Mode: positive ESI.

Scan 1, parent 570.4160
86.0964:6 C5H12N+
112.0758:10 C6H10NO+
131.0492:3
135.0440:39 C8H7O2+
136.0475:3
161.0594:32 C10H9O2+
162.0633:4
265.2526:4
288.1594:100 C17H22NO3+
289.1623:21
290.1652:2
306.1699:43 C17H24NO4+
307.1724:9
570.4200:11 C35H56NO5+ precursor
Call: Composition C35H56NO5+; not identified further. tR 10.4 min.

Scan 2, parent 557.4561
81.0697:31 C6H9+
93.0706:32 C7H9+
95.0854:61 C7H11+
107.0857:48 C8H11+
109.1001:28
119.0852:86 C9H11+
120.0893:20
121.1011:78 C9H13+
123.1156:26
133.1017:42 C10H13+
135.1165:77 C10H15+
137.1323:21 C10H17+
147.1164:44 C11H15+
149.1323:57 C11H17+
175.1475:23 C13H19+
277.2170:100 C18H29O2+
555.4021:75
557.4540:64 C36H61O4+ precursor
Call: Composition C36H61O4+; not identified further. tR 10.0 min.

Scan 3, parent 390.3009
108.0444:100 C6H6NO+
109.0477:8
126.0544:30 C6H8NO2+
372.2871:5
390.2990:18 C24H40NO3+ precursor
Call: Likely formula C24H39NO3 ([M+H]+, ion C24H40NO3+). tR 9.1 min.

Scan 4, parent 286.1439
112.0754:3 C6H10NO+ (piece *C(=O)N1CCCCC1)
115.0540:16 C9H7+ (C8H13NO3 lost)
135.0438:37 C8H7O2+ (C9H13NO lost)
136.0469:4
138.0924:4
143.0492:22 C10H7O+ (C7H13NO2 lost)
144.0534:3
151.0981:4
159.0434:6 C10H7O2+ (C7H13NO lost)
171.0443:20 C11H7O2+ (C6H13NO lost)
172.0501:2
173.0606:7 C11H9O2+ (piece *C=CC=Cc1ccc2c(c1)OCO2)
201.0549:100 C12H9O3+ (piece *C(=O)C=CC=Cc1ccc2c(c1)OCO2)
202.0572:10
286.1439:17 C17H20NO3+ precursor
Call: [M+H]+, C17H19NO3, O=C(C=CC=Cc1ccc2c(c1)OCO2)N1CCCCC1, Piperine [level 2]. tR 10.6 min.

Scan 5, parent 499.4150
83.0494:15 C5H7O+
117.0692:3
119.0853:100 C9H11+
120.0888:9
133.1007:3
199.1487:2
216.1381:4
217.1584:30 C15H21O+
218.1619:6
234.1509:2
Call: Composition C33H55O3+; not identified further. tR 10.4 min.

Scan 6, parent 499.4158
83.0496:9 C5H7O+
119.0853:100 C9H11+
120.0885:11
217.1581:15 C15H21O+
218.1616:3
Call: Composition C33H55O3+; not identified further. tR 10.3 min.

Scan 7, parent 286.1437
112.0770:2
115.0544:17 C9H7+ (C8H13NO3 lost)
116.0566:2
135.0439:42 C8H7O2+ (C9H13NO lost)
136.0430:2
138.0920:3
143.0494:19 C10H7O+ (C7H13NO2 lost)
159.0439:6 C10H7O2+ (C7H13NO lost)
160.0471:3
171.0434:17 C11H7O2+ (C6H13NO lost)
172.0466:3
173.0578:9
201.0545:100 C12H9O3+ (piece *C(=O)C=CC=Cc1ccc2c(c1)OCO2)
202.0572:13
284.2921:2
286.1438:12 C17H20NO3+ precursor
Call: [M+H]+, C17H19NO3, C(=CC=Cc1ccc2c(c1)OCO2)C(=O)N1CCCCC1, Piperine [level 2] Isomers are not excluded. tR 10.7 min.

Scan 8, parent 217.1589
83.0495:5 C5H7O+ (C10H14 lost)
91.0546:17 C7H7+ (C8H14O lost)
93.0708:16 C7H9+ (C8H12O lost)
105.0699:11 C8H9+ (C7H12O lost)
117.0676:9
118.0727:5
119.0858:100 C9H11+ (C6H10O lost)
120.0892:5
121.1010:44 C9H13+ (C6H8O lost)
129.0680:4
131.0520:6
Call: Composition C15H21O+; not identified further. tR 10.7 min.

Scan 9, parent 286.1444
112.0750:3 C6H10NO+ (piece *C(=O)N1CCCCC1)
115.0542:16 C9H7+ (C8H13NO3 lost)
135.0438:35 C8H7O2+ (C9H13NO lost)
136.0479:3
138.0901:2
143.0487:21 C10H7O+ (C7H13NO2 lost)
144.0531:5
151.0994:3
159.0450:3
161.0596:2
171.0429:22
173.0587:11 C11H9O2+ (piece *C=CC=Cc1ccc2c(c1)OCO2)
199.0373:5
201.0547:100 C12H9O3+ (piece *C(=O)C=CC=Cc1ccc2c(c1)OCO2)
202.0575:9
284.2960:4
286.1432:17 C17H20NO3+ precursor
Call: C17H19NO3, seen as [M+H]+. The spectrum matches Piperine, O=C(C=CC=Cc1ccc2c(c1)OCO2)N1CCCCC1 (MSI level 2). tR 10.1 min.

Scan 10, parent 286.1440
112.0755:4 C6H10NO+ (piece *C(=O)N1CCCCC1)
115.0542:16 C9H7+ (C8H13NO3 lost)
135.0441:36 C8H7O2+ (C9H13NO lost)
136.0467:4
143.0494:20 C10H7O+ (C7H13NO2 lost)
144.0505:3
151.0984:3
159.0441:6 C10H7O2+ (C7H13NO lost)
161.0598:2
171.0443:19 C11H7O2+ (C6H13NO lost)
172.0444:3
173.0611:6
174.0617:2
199.0420:13
201.0546:100 C12H9O3+ (piece *C(=O)C=CC=Cc1ccc2c(c1)OCO2)
202.0571:11
284.2946:3
286.1449:19 C17H20NO3+ precursor
Call: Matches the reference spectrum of Piperine. Formula C17H19NO3, ion [M+H]+, structure O=C(C=CC=Cc1ccc2c(c1)OCO2)N1CCCCC1. tR 10.1 min.

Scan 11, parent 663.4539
383.1401:6 C22H24O4P+
439.2038:32 C26H32O4P+
440.2097:8
495.2664:100 C30H40O4P+ (C12H24 lost)
496.2697:31
497.2713:5
551.3291:72 C34H48O4P+ (C8H16 lost)
552.3319:28
553.3339:5
607.3912:45 C38H56O4P+ (C4H8 lost)
608.3951:20
609.3981:3
663.4537:17 C42H64O4P+ precursor
Call: [M+H]+, C42H63O4P, CC(C)(C)c1ccc(OP(=O)(Oc2ccc(C(C)(C)C)cc2C(C)(C)C)Oc2ccc(C(C)(C)C)cc2C(C)(C)C)c(C(C)(C)C)c1, Tris(2,4-di-tert-butylphenyl)phosphate [level 2] Isomers are not excluded. tR 11.8 min.

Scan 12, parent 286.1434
115.0536:14 C9H7+ (C8H13NO3 lost)
135.0445:27 C8H7O2+ (C9H13NO lost)
136.0486:6
143.0499:18 C10H7O+ (C7H13NO2 lost)
171.0431:16 C11H7O2+ (C6H13NO lost)
172.0472:5
173.0610:7
201.0556:100
202.0545:8
226.8896:6
286.1467:13 C17H20NO3+ precursor
Call: [M+H]+, C17H19NO3, O=C(C=CC=Cc1ccc2c(c1)OCO2)N1CCCCC1, Piperine [level 2] Regioisomers cannot be ruled out by MS2. tR 13.5 min.

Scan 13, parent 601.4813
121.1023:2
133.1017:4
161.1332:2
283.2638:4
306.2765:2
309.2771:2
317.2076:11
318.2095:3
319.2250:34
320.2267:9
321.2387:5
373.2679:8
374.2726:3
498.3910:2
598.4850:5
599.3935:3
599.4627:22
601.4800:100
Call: Unassigned. tR 11.4 min.

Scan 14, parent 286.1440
115.0547:23 C9H7+ (C8H13NO3 lost)
115.9650:6
116.9707:8
135.0438:58 C8H7O2+ (C9H13NO lost)
143.0495:20 C10H7O+ (C7H13NO2 lost)
151.0979:6
159.0448:4 C10H7O2+ (C7H13NO lost)
171.0444:18 C11H7O2+ (C6H13NO lost)
173.0597:12 C11H9O2+ (C6H11NO lost)
201.0549:100 C12H9O3+ (C5H11N lost)
202.0584:11
210.8812:9
220.8668:3
228.8947:14
230.8877:5
246.9047:4
256.8882:6
286.1444:15 C17H20NO3+ precursor
Call: Composition C17H20NO3+; not identified further. Class: Benzodioxoles. tR 11.2 min.

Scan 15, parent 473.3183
249.0680:21 C13H14O3P+
305.1310:49 C17H22O3P+ (C12H24 lost)
306.1331:13
361.1934:100 C21H30O3P+ (C8H16 lost)
362.1947:25
363.1987:4
417.2545:19 C25H38O3P+ (C4H8 lost)
418.2608:6
471.3419:4
473.3191:4 C29H46O3P+ precursor
Call: Likely formula C29H45O3P ([M+H]+, ion C29H46O3P+). Class: Benzene and substituted derivatives. tR 9.8 min.
Ranked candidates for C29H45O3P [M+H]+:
0.25 CC(C)(C)c1ccc(OP(C)(=O)Oc2ccc(C(C)(C)C)cc2C(C)(C)C)c(C(C)(C)C)c1
0.14 bis(2,4-ditert-butylphenyl) methyl phosphite, COP(Oc1ccc(C(C)(C)C)cc1C(C)(C)C)Oc1ccc(C(C)(C)C)cc1C(C)(C)C
0.11 Cc1cc(C(C)(C)C)c(OP(O)Oc2ccc(C(C)(C)C)cc2C(C)(C)C)c(C(C)(C)C)c1
0.50 other

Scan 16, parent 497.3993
83.0499:10 C5H7O+
109.1021:7
117.0691:5 C9H9+
119.0854:100 C9H11+
120.0874:8
121.1008:5 C9H13+
145.1010:10 C11H13+
147.1186:6
159.1165:8 C12H15+
201.1143:4
216.1410:5
217.1580:11 C15H21O+
229.1996:6
397.3096:4 C27H41O2+ (C6H12O lost)
399.3254:15 C27H43O2+ (C6H10O lost)
400.3304:6
494.5657:11
495.5694:7
Call: Composition C33H53O3+; not identified further. tR 10.6 min.

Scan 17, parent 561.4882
81.0703:21 C6H9+
95.0861:59 C7H11+
107.0852:17 C8H11+
109.1012:38 C8H13+
119.0859:33 C9H11+
121.1015:40 C9H13+
123.1168:31 C9H15+
133.1011:24 C10H13+
135.0801:100 C9H11O+
135.1163:36 C10H15+
137.0596:27 C8H9O2+
137.1323:31 C10H17+
147.1165:23 C11H15+
149.1325:28 C11H17+
161.1332:15 C12H17+
173.1322:16 C13H17+
279.2309:64 C18H31O2+
561.4900:45 C36H65O4+ precursor
Call: Composition C36H65O4+; not identified further. tR 10.6 min.

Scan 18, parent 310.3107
72.0462:2
88.0757:12 C4H10NO+
128.1078:4 C7H14NO+ (C13H26 lost)
137.0595:3
310.3107:100 C20H40NO+ precursor
Call: Composition C20H40NO+; not identified further. tR 9.4 min.
Ranked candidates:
0.12 N,N-Dimethylsphingosine, CCCCCCCCCCCCCC=CC(O)C(CO)N(C)C as [M+H-H2O]+
0.04 N-[(Z)-hexadec-7-enyl]-2-methylpropanamide, CCCCCCCCC=CCCCCCCNC(=O)C(C)C as [M+H]+
0.03 N-[(Z)-octadec-9-enyl]acetamide, CCCCCCCCC=CCCCCCCCCNC(C)=O as [M+H]+
0.81 other

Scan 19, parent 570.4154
86.0969:5 C5H12N+
112.0758:8 C6H10NO+
131.0489:3
135.0437:36 C8H7O2+
136.0468:3
161.0597:32 C10H9O2+
162.0630:3
288.1596:100 C17H22NO3+
289.1626:19
290.1641:2
306.1700:42 C17H24NO4+
307.1731:7
570.4175:4 C35H56NO5+ precursor
Call: Composition C35H56NO5+; not identified further. Class: Benzodioxoles. tR 10.4 min.

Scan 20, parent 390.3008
108.0444:100 C6H6NO+
109.0478:8
126.0548:21 C6H8NO2+
372.2904:3
390.3008:12 C24H40NO3+ precursor
Call: Likely formula C24H39NO3 ([M+H]+, ion C24H40NO3+). tR 9.1 min.

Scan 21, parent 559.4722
81.0706:47 C6H9+
95.0855:65 C7H11+
109.1012:54 C8H13+
119.0855:91 C9H11+
121.1014:31 C9H13+
123.1169:42 C9H15+
135.0795:26 C9H11O+
135.1166:34 C10H15+
137.0583:29
137.1311:34
147.1172:22 C11H15+
149.1323:29 C11H17+
173.1326:21 C13H17+
195.1386:21 C12H19O2+
217.1583:28 C15H21O+
279.2313:100 C18H31O2+
280.2354:25
559.4700:57 C36H63O4+ precursor
Call: Composition C36H63O4+; not identified further. tR 10.3 min.

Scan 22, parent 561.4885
81.0702:41 C6H9+
95.0857:89 C7H11+
109.1011:58 C8H13+
119.0856:45 C9H11+
121.1014:41 C9H13+
123.1169:45 C9H15+
133.1010:54 C10H13+
135.0807:83 C9H11O+
135.1169:46 C10H15+
137.0594:49 C8H9O2+
137.1322:34 C10H17+
147.1172:42 C11H15+
149.1331:35 C11H17+
161.1325:41 C12H17+
245.2259:30 C18H29+
263.2382:38
279.2322:48 C18H31O2+
561.4874:100 C36H65O4+ precursor
Call: Composition C36H65O4+; not identified further. Class: Fatty Acyls. tR 10.6 min.

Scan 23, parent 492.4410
86.0971:6 C5H12N+
112.0751:5 C6H10NO+
208.1691:3
210.1847:41 C13H24NO+
211.1862:5
228.1956:100 C13H26NO2+
229.1984:15
492.4392:6
Call: [M+H]+ of Cer 31:3;O2, C31H57NO3. tR 10.7 min.

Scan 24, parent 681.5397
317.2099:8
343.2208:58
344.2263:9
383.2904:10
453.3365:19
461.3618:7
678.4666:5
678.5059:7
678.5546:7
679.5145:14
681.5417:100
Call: No confident match or formula. tR 12.4 min.

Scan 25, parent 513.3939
109.1018:4 C8H13+
119.0856:8 C9H11+
121.1020:2
131.0836:7
133.1020:4 C10H13+
135.0800:100 C9H11O+
136.0822:11
145.1003:3
151.1094:3
159.0794:3
213.1276:2
215.1445:3
363.3024:2
400.3951:2
513.3892:8 C33H53O4+ precursor
Call: Composition C33H53O4+; not identified further. tR 10.2 min.

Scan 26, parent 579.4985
95.0865:29
97.1020:22 C7H13+
109.1008:25 C8H13+
121.1011:22 C9H13+
123.1153:28
133.1022:24
141.1279:66 C9H17O+
147.1159:20 C11H15+
149.1324:26 C11H17+
151.1112:20 C10H15O+
161.1314:24
165.1275:25 C11H17O+
245.2264:74 C18H29+
253.2522:48 C17H33O+
263.2371:76 C18H31O+
281.2489:60
299.2577:100 C18H35O3+
300.2630:22
Call: Composition C36H67O5+; not identified further. Another ion of the same compound would help confirm this. tR 10.5 min.

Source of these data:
Source given for the study: food metagenome
MS platform: maXis
Study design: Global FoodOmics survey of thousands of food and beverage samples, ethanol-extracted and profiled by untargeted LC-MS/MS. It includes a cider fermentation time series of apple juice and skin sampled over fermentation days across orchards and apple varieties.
Extract: ethanol-water
Method: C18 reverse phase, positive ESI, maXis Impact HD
Material: food
Study: GFOP - Food - Plate1-26;28
Tags: Food, Global FoodOmics, GFOP, Beverage
